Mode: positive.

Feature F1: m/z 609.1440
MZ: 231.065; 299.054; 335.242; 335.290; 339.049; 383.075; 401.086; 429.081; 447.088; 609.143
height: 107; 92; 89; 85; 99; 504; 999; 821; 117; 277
ion: C13H11O4+; C16H11O6+; -; -; C18H11O7+; C20H15O8+; C20H17O9+; C21H17O10+; -; C27H29O16+ precursor
Annotation: Composition C27H29O16+; not identified further. Confidence 0.94. Elutes at 3.2 min.

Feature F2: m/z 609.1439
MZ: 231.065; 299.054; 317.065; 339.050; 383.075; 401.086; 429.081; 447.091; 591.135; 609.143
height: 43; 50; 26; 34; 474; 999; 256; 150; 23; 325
ion: C13H11O4+; C16H11O6+; -; -; C20H15O8+; C20H17O9+; C21H17O10+; C21H19O11+; -; C27H29O16+ precursor
Annotation: Composition C27H29O16+; not identified further. Confidence 0.94. Elutes at 2.0 min.

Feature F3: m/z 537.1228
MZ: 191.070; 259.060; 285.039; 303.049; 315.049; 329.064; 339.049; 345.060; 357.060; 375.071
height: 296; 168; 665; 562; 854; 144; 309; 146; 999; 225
ion: C11H11O3+; C14H11O5+; C15H9O6+; C15H11O7+; C16H11O7+; C17H13O7+; C18H11O7+; C17H13O8+; C18H13O8+; C18H15O9+
Annotation: Likely formula C24H24O14 ([M+H]+, ion C24H25O14+). Likely class: Organooxygen compounds. Confidence 0.75. Elutes at 3.4 min.

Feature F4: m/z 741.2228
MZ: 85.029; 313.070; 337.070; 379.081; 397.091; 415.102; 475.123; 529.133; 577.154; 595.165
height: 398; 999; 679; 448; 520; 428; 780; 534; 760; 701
ion: C4H5O2+; C17H13O6+; C19H13O6+; C21H15O7+; C21H17O8+; C21H19O9+; C23H23O11+; C26H25O12+; C27H29O14+; C27H31O15+
Annotation: Likely formula C33H40O19 ([M+H]+, ion C33H41O19+). Likely class: Flavonoids. Confidence 1.00. Elutes at 1.9 min.

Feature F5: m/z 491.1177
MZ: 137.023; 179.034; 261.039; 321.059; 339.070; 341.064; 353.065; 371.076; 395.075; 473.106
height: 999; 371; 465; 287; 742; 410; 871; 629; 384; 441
ion: C7H5O3+; C9H7O4+; C13H9O6+; C15H13O8+; C15H15O9+; -; C19H13O7+; C19H15O8+; C21H15O8+ (loss of C2H8O4); -
Annotation: Composition C23H23O12+; not identified further. Confidence 0.95. Elutes at 3.2 min.

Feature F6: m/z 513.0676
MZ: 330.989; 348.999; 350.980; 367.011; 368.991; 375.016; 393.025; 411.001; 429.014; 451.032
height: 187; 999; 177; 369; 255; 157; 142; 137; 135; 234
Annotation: No annotation. Elutes at 3.4 min.

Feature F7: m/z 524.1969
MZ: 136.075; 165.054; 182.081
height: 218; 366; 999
ion: -; C9H9O3+; C9H12NO3+
Annotation: The ion is best explained as C21H34NO14+. Elutes at 1.9 min.

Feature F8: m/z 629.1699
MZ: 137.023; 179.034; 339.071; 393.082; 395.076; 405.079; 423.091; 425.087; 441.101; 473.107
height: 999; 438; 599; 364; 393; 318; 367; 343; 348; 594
ion: C7H5O3+; C9H7O4+; C15H15O9+; C18H17O10+; -; -; C19H19O11+; -; C19H21O12+; -
Annotation: Likely formula C27H32O17 ([M+H]+, ion C27H33O17+). Confidence 0.96. Elutes at 2.0 min.

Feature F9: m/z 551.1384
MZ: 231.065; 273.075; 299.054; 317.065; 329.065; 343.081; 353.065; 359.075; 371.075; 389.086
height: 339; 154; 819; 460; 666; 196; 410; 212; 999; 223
ion: C13H11O4+; C15H13O5+; C16H11O6+; C16H13O7+; C17H13O7+; C18H15O7+; C19H13O7+; C18H15O8+; C19H15O8+; C19H17O9+
Annotation: Composition C25H27O14+; not identified further. Likely class: Organooxygen compounds. Confidence 0.96. Elutes at 3.6 min.

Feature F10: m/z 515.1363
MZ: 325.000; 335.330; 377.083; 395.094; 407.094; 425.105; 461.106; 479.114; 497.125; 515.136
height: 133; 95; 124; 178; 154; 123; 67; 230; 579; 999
ion: -; -; C16H18NaO9+; C16H20NaO10+; C17H20NaO10+; C17H22NaO11+ (loss of C3H6O3); -; -; C20H26NaO13+ (loss of H2O); C20H28NaO14+ precursor
Annotation: Likely formula C20H28O14 ([M+Na]+, ion C20H28NaO14+). Likely class: Organooxygen compounds. Confidence 0.94. Elutes at 3.3 min.
Structure candidates for C20H28O14 [M+Na]+, most likely first: 0.30 CC(=O)c1c(O)c(C2OC(CO)C(O)C(O)C2O)c(O)c(C2OC(CO)C(O)C(O)C2O)c1O | 0.70 not listed

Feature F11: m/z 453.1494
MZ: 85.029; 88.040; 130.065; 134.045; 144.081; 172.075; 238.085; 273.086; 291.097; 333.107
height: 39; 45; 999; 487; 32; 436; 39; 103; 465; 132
ion: -; C3H6NO2+; C9H8N+; C4H8NO4+; -; C11H10NO+; -; C14H13N2O4+; C14H15N2O5+; C16H17N2O6+
Annotation: Likely formula C20H24N2O10 ([M+H]+, ion C20H25N2O10+). Likely class: Nucleoside and nucleotide analogues. Confidence 0.98. Elutes at 3.6 min.
Structure candidates for C20H24N2O10 [M+H]+, most likely first: 0.16 O=C(O)CC(NC(=O)Cc1cn(C2OC(CO)C(O)C(O)C2O)c2ccccc12)C(=O)O (in silico) | 0.84 not listed

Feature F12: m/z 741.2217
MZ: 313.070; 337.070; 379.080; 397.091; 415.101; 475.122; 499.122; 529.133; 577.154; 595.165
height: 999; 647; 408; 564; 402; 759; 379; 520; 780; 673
ion: C17H13O6+; C19H13O6+; C21H15O7+; C21H17O8+; C21H19O9+; C23H23O11+; C25H23O11+; C26H25O12+; C27H29O14+; C27H31O15+
Annotation: Likely formula C33H40O19 ([M+H]+, ion C33H41O19+). Likely class: Flavonoids. Confidence 1.00. Elutes at 3.5 min.

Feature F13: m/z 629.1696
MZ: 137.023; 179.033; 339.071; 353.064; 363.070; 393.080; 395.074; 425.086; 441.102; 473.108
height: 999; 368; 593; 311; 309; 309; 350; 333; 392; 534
ion: C7H5O3+; C9H7O4+; C15H15O9+; -; C17H15O9+; C18H17O10+; -; -; C19H21O12+; -
Annotation: Likely formula C27H32O17 ([M+H]+, ion C27H33O17+). Confidence 0.96. Elutes at 3.2 min.

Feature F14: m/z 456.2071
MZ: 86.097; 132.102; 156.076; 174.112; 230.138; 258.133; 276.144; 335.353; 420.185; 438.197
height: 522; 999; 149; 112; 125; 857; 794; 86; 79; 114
ion: C5H12N+; C6H14NO2+; -; C8H16NO3+; C11H20NO4+; C12H20NO5+; C12H22NO6+; -; C18H30NO10+ (loss of 2 H2O); C18H32NO11+ (loss of H2O)
Annotation: Composition C18H34NO12+; not identified further. Likely class: Saccharolipids. Confidence 1.00. Elutes at 2.3 min.

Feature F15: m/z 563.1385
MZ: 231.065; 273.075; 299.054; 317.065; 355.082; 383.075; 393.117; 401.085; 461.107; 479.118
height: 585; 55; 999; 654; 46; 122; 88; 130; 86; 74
ion: C13H11O4+; C15H13O5+; C16H11O6+; C16H13O7+; C19H15O7+; C20H15O8+; C19H21O9+; C20H17O9+; C22H21O11+; C22H23O12+ (loss of C4H4O2)
Annotation: Best ion formula, uncertain: C26H27O14+. Confidence 0.73. Elutes at 3.4 min.

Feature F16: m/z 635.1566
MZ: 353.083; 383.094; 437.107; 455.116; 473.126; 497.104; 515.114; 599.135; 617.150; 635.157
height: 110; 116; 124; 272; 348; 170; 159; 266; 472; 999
ion: C14H18NaO9+; -; -; C18H24NaO12+; C18H26NaO13+; C23H22NaO11+; C23H24NaO12+; -; C27H30NaO15+ (loss of H2O); C27H32NaO16+ precursor
Annotation: Likely formula C27H32O16 ([M+Na]+, ion C27H32NaO16+). Confidence 0.97. Elutes at 2.1 min.
Structure candidates for C27H32O16 [M+Na]+, most likely first: 0.08 O=C1CC(O)(c2ccc(O)cc2)Oc2c1c(O)c(C1OC(CO)C(O)C(O)C1O)c(O)c2C1OC(CO)C(O)C(O)C1O | 0.06 O=C(CC(=O)c1c(O)c(C2OC(CO)C(O)C(O)C2O)c(O)c(C2OC(CO)C(O)C(O)C2O)c1O)c1ccc(O)cc1 | 0.86 not listed

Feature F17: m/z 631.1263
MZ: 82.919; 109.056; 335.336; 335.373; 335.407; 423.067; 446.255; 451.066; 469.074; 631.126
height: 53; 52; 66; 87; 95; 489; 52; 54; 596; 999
ion: -; -; -; -; -; C20H16NaO9+; -; C21H16NaO10+; C21H18NaO11+; C27H28NaO16+ precursor
Annotation: Composition C27H28NaO16+; not identified further. This ion alone may not settle the call. Confidence 0.92. Elutes at 2.0 min.

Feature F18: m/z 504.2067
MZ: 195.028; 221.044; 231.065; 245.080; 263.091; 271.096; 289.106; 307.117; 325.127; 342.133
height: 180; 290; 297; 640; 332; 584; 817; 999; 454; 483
ion: C9H7O5+; C11H9O5+; C13H11O4+; C14H13O4+; C14H15O5+; C16H15O4+; -; C16H19O6+; -; C19H20NO5+
Annotation: Composition C22H34NO12+; not identified further. Confidence 0.99. Elutes at 3.5 min.

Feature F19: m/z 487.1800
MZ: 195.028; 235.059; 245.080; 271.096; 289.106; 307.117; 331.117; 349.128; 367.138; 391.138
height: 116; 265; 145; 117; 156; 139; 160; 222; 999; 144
ion: -; C12H11O5+; C14H13O4+; -; C16H17O5+; C16H19O6+; -; C18H21O7+; C18H23O8+; C20H23O8+ (loss of C2H8O4)
Annotation: Likely formula C22H30O12 ([M+H]+, ion C22H31O12+). Confidence 0.93. Elutes at 3.4 min.

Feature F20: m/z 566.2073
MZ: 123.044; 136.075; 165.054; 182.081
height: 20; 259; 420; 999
ion: -; -; C9H9O3+; C9H12NO3+
Annotation: Precursor ion composition C23H36NO15+; no structure assigned. Elutes at 1.9 min.

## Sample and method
Source: Senna alexandrina
Instrument: Orbitrap Fusion
Sample: material: flower; setting: botanical garden, adult live plants
Study: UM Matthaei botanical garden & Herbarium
